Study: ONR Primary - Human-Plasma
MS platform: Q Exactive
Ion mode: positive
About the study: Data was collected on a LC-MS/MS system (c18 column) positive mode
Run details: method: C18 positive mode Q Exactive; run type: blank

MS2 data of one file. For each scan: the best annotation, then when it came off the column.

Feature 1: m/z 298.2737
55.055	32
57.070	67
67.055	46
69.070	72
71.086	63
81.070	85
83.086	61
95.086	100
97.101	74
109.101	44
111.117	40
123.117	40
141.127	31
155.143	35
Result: The ion is C18H36NO2+. Elutes at 324 s.
Peak assignments: 55.055 C4H7+; 57.070 C4H9+; 67.055 C5H7+; 69.070 C5H9+; 71.086 C5H11+; 81.070 C6H9+; 83.086 C6H11+; 95.086 C7H11+; 97.101 C7H13+; 109.101 C8H13+; 111.117 C8H15+; 123.117 C9H15+; 141.127 C9H17O+; 155.143 C10H19O+

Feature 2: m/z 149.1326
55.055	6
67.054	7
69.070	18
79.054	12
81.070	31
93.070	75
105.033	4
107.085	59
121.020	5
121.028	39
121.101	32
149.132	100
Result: The ion is C11H17+. Elutes at 271 s.
Peak assignments: 55.055 C4H7+ loss of C7H10; 67.054 C5H7+ loss of C6H10; 69.070 C5H9+ loss of C6H8; 79.054 C6H7+ loss of C5H10; 81.070 C6H9+ loss of C5H8; 93.070 C7H9+ loss of C4H8; 107.085 C8H11+ loss of C3H6; 121.101 C9H13+ loss of C2H4; 149.132 C11H17+ (precursor)

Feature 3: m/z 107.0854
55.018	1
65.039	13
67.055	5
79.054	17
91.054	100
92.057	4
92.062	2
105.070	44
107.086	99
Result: The ion is C8H11+. Elutes at 333 s.
Peak assignments: 65.039 C5H5+ loss of C3H6; 67.055 C5H7+ loss of C3H4; 79.054 C6H7+ loss of C2H4; 91.054 C7H7+ loss of CH4; 107.086 C8H11+ (precursor)

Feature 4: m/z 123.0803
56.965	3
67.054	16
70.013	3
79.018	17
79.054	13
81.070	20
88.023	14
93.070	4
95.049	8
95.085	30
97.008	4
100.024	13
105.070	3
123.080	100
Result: The ion is C8H11O+. Elutes at 182 s.
Peak assignments: 67.054 C5H7+ loss of C3H4O; 79.018 C5H3O+ loss of C3H8; 79.054 C6H7+ loss of C2H4O; 81.070 C6H9+ loss of C2H2O; 93.070 C7H9+ loss of CH2O; 95.049 C6H7O+ loss of C2H4; 95.085 C7H11+ loss of CO; 105.070 C8H9+ loss of H2O; 123.080 C8H11O+ (precursor)

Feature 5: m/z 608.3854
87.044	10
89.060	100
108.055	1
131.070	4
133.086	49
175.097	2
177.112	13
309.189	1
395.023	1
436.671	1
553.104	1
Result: C26H54O14, seen as [M+NH4]+; assigned to HO-PEG13-OH, OCCOCCOCCOCCOCCOCCOCCOCCOCCOCCOCCOCCOCCO. Elutes at 182 s.
Peak assignments: 87.044 C4H7O2+; 89.060 C4H9O2+; 133.086 C6H13O3+; 177.112 C8H17O4+
Candidates for C26H54O14 [M+NH4]+, with the chance of each: HO-PEG13-OH, OCCOCCOCCOCCOCCOCCOCCOCCOCCOCCOCCOCCOCCO 0.97; other 0.03

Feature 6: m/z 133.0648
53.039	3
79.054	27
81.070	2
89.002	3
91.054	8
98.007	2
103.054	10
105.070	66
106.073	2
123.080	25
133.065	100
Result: The ion is C9H9O+. Elutes at 381 s.
Peak assignments: 53.039 C4H5+ loss of C5H4O; 79.054 C6H7+ loss of C3H2O; 91.054 C7H7+ loss of C2H2O; 103.054 C8H7+ loss of CH2O; 105.070 C8H9+ loss of CO; 133.065 C9H9O+ (precursor)

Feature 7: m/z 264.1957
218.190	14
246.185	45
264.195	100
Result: Likely formula C16H25NO2 ([M+H]+, ion C16H26NO2+). Elutes at 251 s.
Peak assignments: 218.190 C15H24N+ loss of CH2O2; 246.185 C16H24NO+ loss of H2O; 264.195 C16H26NO2+ (precursor)

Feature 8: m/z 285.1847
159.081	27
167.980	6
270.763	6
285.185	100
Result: The ion is C19H25O2+. Elutes at 252 s.
Peak assignments: 159.081 C11H11O+; 285.185 C19H25O2+ (precursor)
Candidates for C19H24O2 [M+H]+, with the chance of each: CC12CCC3c4ccc(O)cc4CCC3C1CCC21CO1 0.14; CC12CCC3c4ccc(O)cc4CCC3C13CC3CC2O 0.06; C=C1CC2C3CCc4cc(O)ccc4C3CCC2(C)C1O 0.05; C=C1C(O)CC2(C)CCC3c4ccc(O)cc4CCC3C12 0.04; other 0.71

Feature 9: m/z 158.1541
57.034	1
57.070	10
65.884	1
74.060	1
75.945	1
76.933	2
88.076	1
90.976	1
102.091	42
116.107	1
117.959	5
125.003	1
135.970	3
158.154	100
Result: Likely formula C9H19NO ([M+H]+, ion C9H20NO+). Elutes at 274 s.
Peak assignments: 57.070 C4H9+; 102.091 C5H12NO+ loss of C4H8; 158.154 C9H20NO+ (precursor)

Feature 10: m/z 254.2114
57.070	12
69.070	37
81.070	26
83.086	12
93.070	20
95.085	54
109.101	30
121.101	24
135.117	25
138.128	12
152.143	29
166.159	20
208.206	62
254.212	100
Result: The ion is C15H28NO2+. Elutes at 300 s.
Peak assignments: 57.070 C4H9+; 69.070 C5H9+; 81.070 C6H9+; 83.086 C6H11+; 93.070 C7H9+; 95.085 C7H11+; 109.101 C8H13+; 121.101 C9H13+; 135.117 C10H15+; 138.128 C9H16N+; 152.143 C10H18N+; 166.159 C11H20N+ loss of C4H8O2; 208.206 C14H26N+ loss of CH2O2; 254.212 C15H28NO2+ (precursor)

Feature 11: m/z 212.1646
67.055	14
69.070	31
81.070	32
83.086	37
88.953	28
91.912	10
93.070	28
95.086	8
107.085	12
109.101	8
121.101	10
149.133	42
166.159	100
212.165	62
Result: The ion is C12H22NO2+. Elutes at 234 s.
Peak assignments: 67.055 C5H7+; 69.070 C5H9+; 81.070 C6H9+; 83.086 C6H11+; 93.070 C7H9+; 95.086 C7H11+; 107.085 C8H11+; 109.101 C8H13+; 121.101 C9H13+ loss of C3H9NO2; 149.133 C11H17+ loss of CH5NO2; 166.159 C11H20N+ loss of CH2O2; 212.165 C12H22NO2+ (precursor)

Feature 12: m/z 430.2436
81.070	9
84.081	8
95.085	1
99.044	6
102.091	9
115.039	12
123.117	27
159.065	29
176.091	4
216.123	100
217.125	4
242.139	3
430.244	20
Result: The ion is C21H36NO8+. Class: Carboxylic acids and derivatives. Elutes at 187 s.
Peak assignments: 81.070 C6H9+; 84.081 C5H10N+; 99.044 C5H7O2+; 102.091 C5H12NO+; 115.039 C5H7O3+; 123.117 C9H15+; 159.065 C7H11O4+; 216.123 C10H18NO4+; 430.244 C21H36NO8+ (precursor)

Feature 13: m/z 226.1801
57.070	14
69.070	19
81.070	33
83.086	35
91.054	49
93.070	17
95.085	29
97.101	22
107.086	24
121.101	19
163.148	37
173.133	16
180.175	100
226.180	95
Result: The ion is C13H24NO2+. Elutes at 306 s.
Peak assignments: 57.070 C4H9+; 69.070 C5H9+; 81.070 C6H9+; 83.086 C6H11+; 91.054 C7H7+; 93.070 C7H9+; 95.085 C7H11+; 97.101 C7H13+; 107.086 C8H11+; 121.101 C9H13+; 163.148 C12H19+ loss of CH5NO2; 173.133 C13H17+ loss of 2 H2O + NH3; 180.175 C12H22N+ loss of CH2O2; 226.180 C13H24NO2+ (precursor)

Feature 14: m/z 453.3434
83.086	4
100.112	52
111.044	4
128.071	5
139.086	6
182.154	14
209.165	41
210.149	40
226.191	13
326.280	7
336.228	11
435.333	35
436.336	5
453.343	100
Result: The ion is C24H45N4O4+. Class: Lactams. Elutes at 180 s.
Peak assignments: 83.086 C6H11+; 100.112 C6H14N+; 111.044 C6H7O2+; 128.071 C6H10NO2+; 139.086 C7H11N2O+; 182.154 C11H20NO+; 209.165 C12H21N2O+; 210.149 C12H20NO2+; 226.191 C12H24N3O+; 326.280 C18H36N3O2+; 336.228 C18H30N3O3+; 435.333 C24H43N4O3+ loss of H2O; 453.343 C24H45N4O4+ (precursor)

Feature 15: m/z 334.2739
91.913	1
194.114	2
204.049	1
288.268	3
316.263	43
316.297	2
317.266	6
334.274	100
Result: The ion is C21H36NO2+. Elutes at 309 s.
Peak assignments: 288.268 C20H34N+ loss of CH2O2; 316.263 C21H34NO+ loss of H2O; 334.274 C21H36NO2+ (precursor)

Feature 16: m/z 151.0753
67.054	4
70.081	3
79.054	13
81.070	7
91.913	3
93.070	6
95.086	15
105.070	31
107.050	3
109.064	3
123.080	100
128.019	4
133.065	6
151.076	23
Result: The ion is C9H11O2+. Elutes at 181 s.
Peak assignments: 79.054 C6H7+ loss of C3H4O2; 81.070 C6H9+ loss of C3H2O2; 93.070 C7H9+ loss of C2H2O2; 95.086 C7H11+ loss of C2O2; 105.070 C8H9+ loss of CH2O2; 123.080 C8H11O+ loss of CO; 133.065 C9H9O+ loss of H2O; 151.076 C9H11O2+ (precursor)

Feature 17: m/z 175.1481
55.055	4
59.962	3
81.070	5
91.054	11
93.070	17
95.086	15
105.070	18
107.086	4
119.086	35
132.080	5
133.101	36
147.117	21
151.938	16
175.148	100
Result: The ion is C13H19+. Elutes at 276 s.
Peak assignments: 55.055 C4H7+; 81.070 C6H9+ loss of C7H10; 91.054 C7H7+ loss of C6H12; 93.070 C7H9+ loss of C6H10; 95.086 C7H11+ loss of C6H8; 105.070 C8H9+ loss of C5H10; 107.086 C8H11+ loss of C5H8; 119.086 C9H11+ loss of C4H8; 133.101 C10H13+ loss of C3H6; 147.117 C11H15+ loss of C2H4; 175.148 C13H19+ (precursor)

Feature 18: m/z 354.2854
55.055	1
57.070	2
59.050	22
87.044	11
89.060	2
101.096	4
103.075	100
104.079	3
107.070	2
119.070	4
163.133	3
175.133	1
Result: Likely formula C17H36O6 ([M+NH4]+, ion C17H40NO6+). Class: Organooxygen compounds. Elutes at 343 s.
Peak assignments: 59.050 C3H7O+; 87.044 C4H7O2+; 103.075 C5H11O2+
Candidates for C17H36O6 [M+NH4]+, with the chance of each: CCCCOCCOCCOCOCCOCCOCCCC 0.42; other 0.58

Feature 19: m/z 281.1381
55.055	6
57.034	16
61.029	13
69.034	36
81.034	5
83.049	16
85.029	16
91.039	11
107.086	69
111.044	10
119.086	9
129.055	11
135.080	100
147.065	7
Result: The ion is C15H21O5+. Elutes at 334 s.
Peak assignments: 55.055 C4H7+; 57.034 C3H5O+; 61.029 C2H5O2+; 69.034 C4H5O+; 81.034 C5H5O+; 83.049 C5H7O+; 85.029 C4H5O2+; 91.039 C3H7O3+; 107.086 C8H11+; 111.044 C6H7O2+; 119.086 C9H11+; 129.055 C6H9O3+; 135.080 C9H11O+; 147.065 C6H11O4+
Candidates for C15H22O6 [M+H-H2O]+, with the chance of each: Cc1ccc(C2OC(CO)C(O)C(C(O)CO)O2)cc1C 0.27; Cc1ccc(C2OCC(O)C(C(O)C(O)CO)O2)cc1C 0.09; Cc1ccc(C2OCC(O)C(C(O)C(O)CO)O2)c(C)c1 0.07; other 0.57

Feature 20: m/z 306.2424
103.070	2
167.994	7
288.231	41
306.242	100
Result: The ion is C19H32NO2+. Elutes at 268 s.
Peak assignments: 288.231 C19H30NO+ loss of H2O; 306.242 C19H32NO2+ (precursor)

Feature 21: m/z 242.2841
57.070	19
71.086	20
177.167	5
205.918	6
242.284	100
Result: The ion is C16H36N+. Class: Organonitrogen compounds. Elutes at 322 s.
Peak assignments: 57.070 C4H9+; 71.086 C5H11+; 242.284 C16H36N+ (precursor)

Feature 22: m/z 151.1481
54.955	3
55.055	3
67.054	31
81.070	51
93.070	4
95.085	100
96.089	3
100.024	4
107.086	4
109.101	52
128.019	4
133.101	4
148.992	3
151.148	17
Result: The ion is C11H19+. Elutes at 281 s.
Peak assignments: 67.054 C5H7+ loss of C6H12; 81.070 C6H9+ loss of C5H10; 93.070 C7H9+ loss of C4H10; 95.085 C7H11+ loss of C4H8; 109.101 C8H13+ loss of C3H6; 151.148 C11H19+ (precursor)

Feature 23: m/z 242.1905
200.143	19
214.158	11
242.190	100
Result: The ion is C17H24N+. Elutes at 348 s.
Peak assignments: 200.143 C14H18N+ loss of C3H6; 214.158 C15H20N+ loss of C2H4; 242.190 C17H24N+ (precursor)

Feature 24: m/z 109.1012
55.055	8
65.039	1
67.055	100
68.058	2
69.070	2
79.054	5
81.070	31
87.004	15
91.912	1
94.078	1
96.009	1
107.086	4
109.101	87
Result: The ion is C8H13+. Elutes at 191 s.
Peak assignments: 55.055 C4H7+ loss of C4H6; 67.055 C5H7+ loss of C3H6; 79.054 C6H7+ loss of C2H6; 81.070 C6H9+ loss of C2H4; 109.101 C8H13+ (precursor)

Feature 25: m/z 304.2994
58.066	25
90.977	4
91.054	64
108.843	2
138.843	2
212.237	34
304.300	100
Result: [M]+ of C21H38N: Benzododecinium, CCCCCCCCCCCC[N+](C)(C)Cc1ccccc1, or an isomer much like it. Elutes at 372 s.
Peak assignments: 58.066 C3H8N+; 91.054 C7H7+; 212.237 C14H30N+ loss of C7H8; 304.300 C21H38N+ (precursor)
Candidates for C21H38N [M]+, with the chance of each: Benzododecinium, CCCCCCCCCCCC[N+](C)(C)Cc1ccccc1 0.97; other 0.03

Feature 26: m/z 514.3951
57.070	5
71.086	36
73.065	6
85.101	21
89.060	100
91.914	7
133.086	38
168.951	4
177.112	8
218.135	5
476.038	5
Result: Likely formula C25H52O9 ([M+NH4]+, ion C25H56NO9+). Class: Organooxygen compounds. Elutes at 355 s.
Peak assignments: 57.070 C4H9+; 71.086 C5H11+; 73.065 C4H9O+; 85.101 C6H13+; 89.060 C4H9O2+; 133.086 C6H13O3+; 177.112 C8H17O4+
Candidates for C25H52O9 [M+NH4]+, with the chance of each: CCCCCCCCCOCCOCCOCCOCCOCCOCCOCCOCCO 0.46; CC(C)CCCCCCOCCOCCOCCOCCOCCOCCOCCOCCO (in silico) 0.03; other 0.51

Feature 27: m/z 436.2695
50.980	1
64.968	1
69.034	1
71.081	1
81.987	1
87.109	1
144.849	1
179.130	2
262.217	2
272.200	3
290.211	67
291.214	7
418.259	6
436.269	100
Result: Likely formula C24H37NO6 ([M+H]+, ion C24H38NO6+). Elutes at 242 s.
Peak assignments: 290.211 C18H28NO2+; 418.259 C24H36NO5+ loss of H2O; 436.269 C24H38NO6+ (precursor)

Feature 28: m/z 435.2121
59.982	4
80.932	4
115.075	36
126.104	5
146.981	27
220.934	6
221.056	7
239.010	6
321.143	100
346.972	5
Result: Likely formula C18H37O8P ([M+Na]+, ion C18H37NaO8P+). Elutes at 372 s.
Peak assignments: 115.075 C6H11O2+; 146.981 C2H5NaO4P+; 221.056 C6H15NaO5P+; 321.143 C12H27NaO6P+
Candidates for C18H37O8P [M+Na]+, with the chance of each: bis(2-butoxyethyl) 2-(4-oxobutoxy)ethyl phosphate, CCCCOCCOP(=O)(OCCOCCCC)OCCOCCCC=O 0.11; CCCCOCCOP(=O)(OCCOCCCC)OCCOC(=O)CCC (in silico) 0.08; CCCCOCCOP(=O)(OCCOCCCC)OCCOC(=O)C(C)C (in silico) 0.03; other 0.78

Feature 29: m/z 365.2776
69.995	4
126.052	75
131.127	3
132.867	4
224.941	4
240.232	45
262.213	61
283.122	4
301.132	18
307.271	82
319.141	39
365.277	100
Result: [M+Na]+ of C19H38N2O3: Lauramidopropyl betaine, CCCCCCCCCCCC(=O)NCCC[N+](C)(C)CC(=O)[O-], or an isomer much like it. Class: Carboxylic acids and derivatives. Elutes at 294 s.
Peak assignments: 126.052 C4H9NNaO2+; 240.232 C15H30NO+; 262.213 C15H29NNaO+; 307.271 C17H36N2NaO+ loss of C2H2O2; 365.277 C19H38N2NaO3+ (precursor)
Candidates for C19H38N2O3 [M+Na]+, with the chance of each: Lauramidopropyl betaine, CCCCCCCCCCCC(=O)NCCC[N+](C)(C)CC(=O)[O-] 0.92; other 0.08

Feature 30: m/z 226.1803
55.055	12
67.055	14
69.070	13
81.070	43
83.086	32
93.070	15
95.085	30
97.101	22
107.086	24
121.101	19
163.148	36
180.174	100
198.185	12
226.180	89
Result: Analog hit: FA 13:1;O2 | [M+H-H2O]+ | delta -0.9840 | +HN -O. That gives C13H24NO2+. Most simply O replaced by NH (such as acid to amide), position undetermined. Treat the relationship as a lead only. Elutes at 256 s.
Peak assignments: 55.055 C4H7+; 67.055 C5H7+; 69.070 C5H9+; 81.070 C6H9+; 83.086 C6H11+; 93.070 C7H9+; 95.085 C7H11+; 97.101 C7H13+; 107.086 C8H11+; 121.101 C9H13+; 163.148 C12H19+ loss of CH5NO2; 180.174 C12H22N+ loss of CH2O2; 226.180 C13H24NO2+ (precursor)
